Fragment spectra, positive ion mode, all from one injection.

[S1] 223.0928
m/z 105.018=272 C3H5O4+, 149.013=239, 223.096=10000 C10H16NaO4+ precursor
-> Ion formula C10H16NaO4+; adduct and structure open. Another ion of the same compound would help confirm this. (p = 0.95). Retention time: 1.9 min.

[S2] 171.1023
m/z 93.070=504 C7H9+ (loss of C2H6O3), 97.101=5537 C7H13+ (loss of C2H2O3), 98.106=576, 107.085=731 C8H11+ (loss of CH2O2 + H2O), 125.096=10000 C8H13O+ (loss of CH2O2), 126.104=371, 135.077=378, 143.103=378, 153.089=650, 171.100=977 C9H15O3+ precursor
-> Ion formula C9H15O3+; adduct and structure open. (p = 0.98). Retention time: 3.1 min.

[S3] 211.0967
m/z 105.033=1892 C7H5O+, 121.105=549, 125.057=751, 149.028=614, 149.060=10000 C9H9O2+ (loss of C2H6O2), 150.052=556, 150.065=1011, 166.065=578, 169.086=939 C9H13O3+ (loss of C2H2O), 211.094=2800
-> C11H15O4+; most likely C11H14O4 as [M+H]+. No structure assigned. (p = 0.91). Retention time: 3.0 min.
Ranked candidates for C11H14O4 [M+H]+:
- 2-(2-Hydroxyethoxy)ethyl benzoate, O=C(OCCOCCO)c1ccccc1 0.29
- not listed 0.71

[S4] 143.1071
m/z 85.060=149, 97.102=1669 C7H13+ (loss of CH2O2), 105.071=282, 107.086=758 C8H11+ (loss of 2 H2O), 115.116=232, 125.098=6680 C8H13O+ (loss of H2O), 126.083=161, 126.101=435, 138.118=178, 143.108=10000 C8H15O2+ precursor
-> C8H15O2+; most likely C8H14O2 as [M+H]+. No structure assigned. Likely class: Lactones. (p = 0.97). Retention time: 1.3 min.
Ranked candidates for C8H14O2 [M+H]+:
- CCCC1CCCC(=O)O1 0.21
- gamma-Octanolactone, CCCCC1CCC(=O)O1 0.12
- not listed 0.67

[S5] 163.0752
m/z 105.014=1625, 105.034=5898 C7H5O+ (loss of C3H6O), 105.141=251, 163.076=10000 C10H11O2+ precursor
-> Ion formula C10H11O2+; adduct and structure open. May be an in-source fragment. (p = 0.97). Retention time: 2.2 min.

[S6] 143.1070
m/z 84.091=288, 85.068=539, 97.098=495, 107.077=1183, 108.071=620, 118.952=376, 125.075=732, 125.097=4333 C8H13O+ (loss of H2O), 126.095=413, 143.106=10000 C8H15O2+ precursor
-> C8H15O2+; most likely C8H14O2 as [M+H]+. No structure assigned. (p = 0.95). Retention time: 1.3 min.
Ranked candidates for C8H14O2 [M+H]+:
- CCCC1CCCC(=O)O1 0.43
- 5-ethyl-3,5-dimethyloxolan-2-one, CCC1(C)CC(C)C(=O)O1 0.06
- 1-(5-methyloxolan-2-yl)propan-2-one, CC(=O)CC1CCC(C)O1 0.05
- not listed 0.46

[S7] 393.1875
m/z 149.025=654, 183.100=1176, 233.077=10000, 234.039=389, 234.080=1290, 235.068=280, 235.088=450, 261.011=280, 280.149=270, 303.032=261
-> Unknown. Retention time: 1.3 min.

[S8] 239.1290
m/z 95.086=1321 C7H11+, 105.033=3064 C7H5O+, 117.092=1101 C6H13O2+, 124.051=899, 163.074=10000 C10H11O2+ (loss of C3H8O2), 164.075=2184, 193.139=697, 227.929=294
-> C13H19O4+; most likely C13H18O4 as [M+H]+. No structure assigned. Likely class: Benzene and substituted derivatives. (p = 0.98). Retention time: 1.2 min.
Ranked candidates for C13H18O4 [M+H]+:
- 1-(2-hydroxypropoxy)propan-2-yl benzoate, CC(O)COCC(C)OC(=O)c1ccccc1 0.30
- 3-(3-hydroxypropoxy)propyl benzoate, O=C(OCCCOCCCO)c1ccccc1 0.12
- 2-(2-hydroxypropoxy)propyl benzoate, CC(O)COC(C)COC(=O)c1ccccc1 0.06
- 1-(1-hydroxypropan-2-yloxy)propan-2-yl benzoate, CC(CO)OCC(C)OC(=O)c1ccccc1 0.06
- 2-(1-hydroxypropan-2-yloxy)propyl benzoate, CC(CO)OC(C)COC(=O)c1ccccc1 0.03
- not listed 0.43

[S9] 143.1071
m/z 97.068=325, 97.100=386 C7H13+ (loss of CH2O2), 107.087=1534 C8H11+ (loss of 2 H2O), 124.082=353, 125.096=3835 C8H13O+ (loss of H2O), 125.985=403, 126.102=616, 143.107=10000 C8H15O2+ precursor
-> C8H15O2+; most likely C8H14O2 as [M+H]+. No structure assigned. Likely class: Lactones. (p = 0.95). Retention time: 1.5 min.
Ranked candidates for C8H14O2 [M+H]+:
- CCCC1CCCC(=O)O1 0.20
- gamma-Octanolactone, CCCCC1CCC(=O)O1 0.12
- not listed 0.68

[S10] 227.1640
m/z 109.102=1993 C8H13+, 123.080=897 C8H11O+, 125.095=1287 C8H13O+, 127.112=3293 C8H15O+, 169.122=920 C10H17O2+ (loss of C3H6O), 173.133=880 C13H17+ (loss of 3 H2O), 191.142=1581 C13H19O+ (loss of 2 H2O), 209.155=10000 C13H21O2+ (loss of H2O), 210.156=1112, 227.165=8516 C13H23O3+ precursor
-> Ion formula C13H23O3+; adduct and structure open. (p = 1.00). Retention time: 3.0 min.

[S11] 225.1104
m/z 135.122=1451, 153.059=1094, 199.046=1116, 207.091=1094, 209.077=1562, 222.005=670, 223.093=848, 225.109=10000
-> Unknown. Retention time: 1.3 min.

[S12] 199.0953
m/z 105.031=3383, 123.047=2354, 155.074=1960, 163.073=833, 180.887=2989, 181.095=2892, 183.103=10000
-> Not annotated. Retention time: 2.1 min.

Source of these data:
Organism: Homo sapiens
MS platform: maXis
Extract: 80% methanol
Treatment: decomposition of donor body outdoors
Method: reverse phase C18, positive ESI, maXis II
Material: skin swab
Clinical group: deceased
Title: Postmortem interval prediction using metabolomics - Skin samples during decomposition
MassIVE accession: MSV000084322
